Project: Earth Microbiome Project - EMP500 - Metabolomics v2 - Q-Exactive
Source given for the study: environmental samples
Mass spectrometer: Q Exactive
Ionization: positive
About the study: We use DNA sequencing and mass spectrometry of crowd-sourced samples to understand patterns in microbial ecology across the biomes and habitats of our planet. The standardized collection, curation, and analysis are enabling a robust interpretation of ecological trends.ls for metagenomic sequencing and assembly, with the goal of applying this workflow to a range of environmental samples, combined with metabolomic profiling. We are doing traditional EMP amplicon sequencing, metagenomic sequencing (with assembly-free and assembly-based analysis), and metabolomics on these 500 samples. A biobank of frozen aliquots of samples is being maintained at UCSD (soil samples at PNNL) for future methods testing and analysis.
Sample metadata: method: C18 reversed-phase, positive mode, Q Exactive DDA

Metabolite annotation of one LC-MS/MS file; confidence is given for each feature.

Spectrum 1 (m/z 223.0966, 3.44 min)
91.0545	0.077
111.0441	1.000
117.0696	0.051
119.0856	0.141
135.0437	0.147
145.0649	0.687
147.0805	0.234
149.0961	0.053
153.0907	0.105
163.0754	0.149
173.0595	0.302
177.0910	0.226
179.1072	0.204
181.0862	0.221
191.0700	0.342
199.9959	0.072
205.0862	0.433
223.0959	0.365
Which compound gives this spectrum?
The ion is C12H15O4+.
Assigned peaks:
91.0545 C7H7+
111.0441 C6H7O2+
117.0696 C9H9+
119.0856 C9H11+
135.0437 C8H7O2+
145.0649 C10H9O+
147.0805 C10H11O+
149.0961 C10H13O+
153.0907 C9H13O2+
163.0754 C10H11O2+
173.0595 C11H9O2+
177.0910 C11H13O2+
179.1072 C11H15O2+
181.0862 C10H13O3+
191.0700 C11H11O3+
205.0862 C12H13O3+
223.0959 C12H15O4+ (precursor)

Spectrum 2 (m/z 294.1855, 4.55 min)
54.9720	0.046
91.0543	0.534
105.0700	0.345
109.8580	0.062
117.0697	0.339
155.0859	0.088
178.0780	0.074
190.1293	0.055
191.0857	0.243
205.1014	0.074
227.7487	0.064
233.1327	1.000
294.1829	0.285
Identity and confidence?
The ion is C20H24NO+.
Assigned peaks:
91.0543 C7H7+
105.0700 C8H9+
117.0697 C9H9+
155.0859 C12H11+
191.0857 C15H11+
205.1014 C16H13+
233.1327 C18H17+
294.1829 C20H24NO+ (precursor)

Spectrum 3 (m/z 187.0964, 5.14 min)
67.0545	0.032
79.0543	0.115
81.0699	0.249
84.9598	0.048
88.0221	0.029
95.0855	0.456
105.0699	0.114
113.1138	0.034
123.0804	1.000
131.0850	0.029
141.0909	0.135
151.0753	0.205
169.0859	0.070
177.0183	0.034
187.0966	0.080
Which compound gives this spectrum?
Likely formula C9H14O4 ([M+H]+, ion C9H15O4+).
Assigned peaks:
79.0543 C6H7+
81.0699 C6H9+
95.0855 C7H11+
105.0699 C8H9+
123.0804 C8H11O+
141.0909 C8H13O2+
151.0753 C9H11O2+
169.0859 C9H13O3+
187.0966 C9H15O4+ (precursor)

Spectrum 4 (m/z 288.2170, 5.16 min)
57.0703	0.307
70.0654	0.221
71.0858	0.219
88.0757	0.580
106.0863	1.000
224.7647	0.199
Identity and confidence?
Level 4: C15H30NO4+.
Assigned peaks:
57.0703 C4H9+
70.0654 C4H8N+
71.0858 C5H11+
88.0757 C4H10NO+
106.0863 C4H12NO2+

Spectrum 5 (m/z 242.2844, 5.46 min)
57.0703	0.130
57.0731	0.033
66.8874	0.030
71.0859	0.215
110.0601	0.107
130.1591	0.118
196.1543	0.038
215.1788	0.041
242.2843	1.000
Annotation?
The ion is C16H36N+.
Assigned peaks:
57.0703 C4H9+
71.0859 C5H11+
130.1591 C8H20N+
242.2843 C16H36N+ (precursor)

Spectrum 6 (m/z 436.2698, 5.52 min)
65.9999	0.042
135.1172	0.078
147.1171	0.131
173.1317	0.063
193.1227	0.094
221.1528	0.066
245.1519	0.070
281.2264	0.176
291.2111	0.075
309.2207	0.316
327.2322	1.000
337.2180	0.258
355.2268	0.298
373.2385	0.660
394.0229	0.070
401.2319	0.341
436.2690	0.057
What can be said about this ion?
Likely formula C24H34O6 ([M+NH4]+, ion C24H38NO6+).
Assigned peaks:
135.1172 C10H15+
147.1171 C11H15+
173.1317 C13H17+
193.1227 C12H17O2+
221.1528 C14H21O2+
281.2264 C21H29+
291.2111 C22H27+
309.2207 C22H29O+
327.2322 C22H31O2+
355.2268 C23H31O3+
373.2385 C23H33O4+
401.2319 C24H33O5+
436.2690 C24H38NO6+ (precursor)
Structure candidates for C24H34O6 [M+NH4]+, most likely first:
CC(C)C1=CC23CCC4C(C)(C(=O)O)CCCC4(C)C2CC1C(C(=O)O)C3C(=O)O 36%
CC(C)C1=CC23CCC4C(C)(C(=O)O)CCCC4(C)C2CC1C(OC=O)C3C(=O)O 6%
CC(C)C12C=C3C(CC4C(C)(C(=O)O)CCCC4(C)C3CC1)C(C(=O)O)C2C(=O)O 4%
something else 54%

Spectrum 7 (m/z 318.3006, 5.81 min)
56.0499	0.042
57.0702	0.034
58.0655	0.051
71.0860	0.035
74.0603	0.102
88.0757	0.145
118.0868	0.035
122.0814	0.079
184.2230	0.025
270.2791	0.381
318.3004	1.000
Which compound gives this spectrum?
The ion is C18H40NO3+.
Assigned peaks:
56.0499 C3H6N+
57.0702 C4H9+
58.0655 C3H8N+
71.0860 C5H11+
74.0603 C3H8NO+
88.0757 C4H10NO+
118.0868 C5H12NO2+
122.0814 C4H12NO3+
270.2791 C17H36NO+
318.3004 C18H40NO3+ (precursor)

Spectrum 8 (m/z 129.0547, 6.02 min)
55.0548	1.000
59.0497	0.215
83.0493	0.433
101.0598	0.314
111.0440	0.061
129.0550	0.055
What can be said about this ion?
The ion is C6H9O3+.
Assigned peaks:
55.0548 C4H7+
59.0497 C3H7O+
83.0493 C5H7O+
101.0598 C5H9O2+
111.0440 C6H7O2+
129.0550 C6H9O3+ (precursor)

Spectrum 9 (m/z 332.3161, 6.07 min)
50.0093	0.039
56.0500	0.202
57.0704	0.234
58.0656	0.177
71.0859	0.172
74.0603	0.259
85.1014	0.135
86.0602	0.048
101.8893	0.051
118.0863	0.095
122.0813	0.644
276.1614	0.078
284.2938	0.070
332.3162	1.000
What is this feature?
The ion is C19H42NO3+.
Assigned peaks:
56.0500 C3H6N+
57.0704 C4H9+
58.0656 C3H8N+
71.0859 C5H11+
74.0603 C3H8NO+
85.1014 C6H13+
86.0602 C4H8NO+
118.0863 C5H12NO2+
122.0813 C4H12NO3+
332.3162 C19H42NO3+ (precursor)
Structure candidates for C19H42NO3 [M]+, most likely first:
CCCCCCCCCCCCCCC[N+](O)(CCO)CCO (in silico) 15%
something else 85%

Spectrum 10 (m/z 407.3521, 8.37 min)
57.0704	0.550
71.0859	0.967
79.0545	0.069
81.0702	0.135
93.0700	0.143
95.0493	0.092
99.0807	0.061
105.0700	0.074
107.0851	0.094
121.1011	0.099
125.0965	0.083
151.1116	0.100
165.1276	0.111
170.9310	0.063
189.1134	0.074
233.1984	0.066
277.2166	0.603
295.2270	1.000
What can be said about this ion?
The ion is C26H47O3+.
Assigned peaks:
57.0704 C4H9+
71.0859 C5H11+
79.0545 C6H7+
81.0702 C6H9+
93.0700 C7H9+
95.0493 C6H7O+
99.0807 C6H11O+
105.0700 C8H9+
107.0851 C8H11+
121.1011 C9H13+
125.0965 C8H13O+
151.1116 C10H15O+
165.1276 C11H17O+
277.2166 C18H29O2+
295.2270 C18H31O3+

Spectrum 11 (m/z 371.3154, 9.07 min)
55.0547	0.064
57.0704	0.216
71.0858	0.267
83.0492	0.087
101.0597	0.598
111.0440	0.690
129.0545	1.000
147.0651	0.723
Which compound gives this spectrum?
Neutral formula C22H42O4 ([M+H]+); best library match Di(2-ethylhexyl) adipate, SMILES CCCCC(CC)COC(=O)CCCCC(=O)OCC(CC)CCCC.
Assigned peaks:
55.0547 C4H7+
57.0704 C4H9+ (*CCCC)
71.0858 C5H11+
83.0492 C5H7O+
101.0597 C5H9O2+
111.0440 C6H7O2+
129.0545 C6H9O3+
147.0651 C6H11O4+

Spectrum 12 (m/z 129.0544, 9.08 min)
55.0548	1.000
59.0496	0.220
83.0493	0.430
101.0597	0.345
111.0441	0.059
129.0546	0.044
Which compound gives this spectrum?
The ion is C6H9O3+. May be an in-source fragment.
Assigned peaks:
55.0548 C4H7+
59.0496 C3H7O+
83.0493 C5H7O+
101.0597 C5H9O2+
111.0441 C6H7O2+
129.0546 C6H9O3+ (precursor)

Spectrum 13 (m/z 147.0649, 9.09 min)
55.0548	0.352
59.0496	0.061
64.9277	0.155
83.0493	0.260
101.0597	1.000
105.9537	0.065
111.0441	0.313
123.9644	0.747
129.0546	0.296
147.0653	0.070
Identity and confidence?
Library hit: adipic acid; C6H10O4; [M+H]+; O=C(O)CCCCC(=O)O. Ambiguous: 3-Methylglutaric acid (CC(CC(=O)O)CC(=O)O) fits too. Co-elutes with 11, which gives this ion as a fragment: possibly formed in the source.
Assigned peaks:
55.0548 C4H7+
59.0496 C3H7O+
83.0493 C5H7O+
101.0597 C5H9O2+
111.0441 C6H7O2+
129.0546 C6H9O3+
147.0653 C6H11O4+ (precursor)
